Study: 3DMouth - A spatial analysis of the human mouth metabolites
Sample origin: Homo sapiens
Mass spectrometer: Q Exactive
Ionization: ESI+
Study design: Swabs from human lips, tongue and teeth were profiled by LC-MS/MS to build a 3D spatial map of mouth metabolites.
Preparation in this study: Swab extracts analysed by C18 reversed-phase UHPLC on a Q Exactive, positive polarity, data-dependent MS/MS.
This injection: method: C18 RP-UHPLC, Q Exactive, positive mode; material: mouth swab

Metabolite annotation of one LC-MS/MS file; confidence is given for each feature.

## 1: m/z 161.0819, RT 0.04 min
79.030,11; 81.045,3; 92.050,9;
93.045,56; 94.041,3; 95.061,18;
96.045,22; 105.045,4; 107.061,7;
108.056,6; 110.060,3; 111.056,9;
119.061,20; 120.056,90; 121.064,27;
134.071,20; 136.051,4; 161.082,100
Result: Composition C8H9N4+; not identified further.
Fragment ions: m/z 79.030 C4H3N2+ | m/z 92.050 C6H6N+ | m/z 93.045 C5H5N2+ | m/z 95.061 C5H7N2+ | m/z 107.061 C6H7N2+ | m/z 108.056 C5H6N3+ | m/z 119.061 C7H7N2+ | m/z 120.056 C6H6N3+ | m/z 134.071 C7H8N3+ | m/z 161.082 C8H9N4+ precursor

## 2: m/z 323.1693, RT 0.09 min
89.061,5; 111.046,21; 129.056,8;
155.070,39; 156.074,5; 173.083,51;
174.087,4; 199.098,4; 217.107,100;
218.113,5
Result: Composition C14H27O8+; not identified further. Class: Fatty Acyls.
Fragment ions: m/z 89.061 C4H9O2+ | m/z 111.046 C6H7O2+ | m/z 129.056 C6H9O3+ | m/z 217.107 C10H17O5+

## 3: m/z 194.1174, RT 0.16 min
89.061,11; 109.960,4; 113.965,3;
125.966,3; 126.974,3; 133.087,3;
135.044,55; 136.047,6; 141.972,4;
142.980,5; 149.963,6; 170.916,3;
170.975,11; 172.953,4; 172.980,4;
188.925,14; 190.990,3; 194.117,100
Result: Composition C11H16NO2+; not identified further.
Fragment ions: m/z 135.044 C8H7O2+ | m/z 194.117 C11H16NO2+ precursor

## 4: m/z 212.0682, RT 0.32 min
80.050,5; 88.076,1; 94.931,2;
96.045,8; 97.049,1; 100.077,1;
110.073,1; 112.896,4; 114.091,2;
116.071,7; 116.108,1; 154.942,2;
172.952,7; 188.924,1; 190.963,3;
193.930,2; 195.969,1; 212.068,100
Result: Composition C8H15KNO3+; not identified further. This ion alone may not settle the call.
Fragment ions: m/z 80.050 C5H6N+ | m/z 88.076 C4H10NO+ | m/z 96.045 C5H6NO+ | m/z 100.077 C5H10NO+ | m/z 114.091 C6H12NO+ | m/z 116.071 C5H10NO2+ | m/z 116.108 C6H14NO+ | m/z 212.068 C8H15KNO3+ precursor

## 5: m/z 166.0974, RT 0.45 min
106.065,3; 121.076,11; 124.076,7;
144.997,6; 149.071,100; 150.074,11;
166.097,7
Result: C8H12N3O+; most likely C8H11N3O as [M+H]+. No structure assigned.
Candidates for C8H11N3O [M+H]+, with the chance of each: (3-amino-4-methylphenyl)urea, Cc1ccc(NC(N)=O)cc1N (0.25) | (5-amino-2-methylphenyl)urea, Cc1ccc(N)cc1NC(N)=O (0.11) | (3-amino-2-methylphenyl)urea, Cc1c(N)cccc1NC(N)=O (0.03) | other (0.61)
Fragment ions: m/z 121.076 C7H9N2+ | m/z 124.076 C7H10NO+ | m/z 149.071 C8H9N2O+ | m/z 166.097 C8H12N3O+ precursor
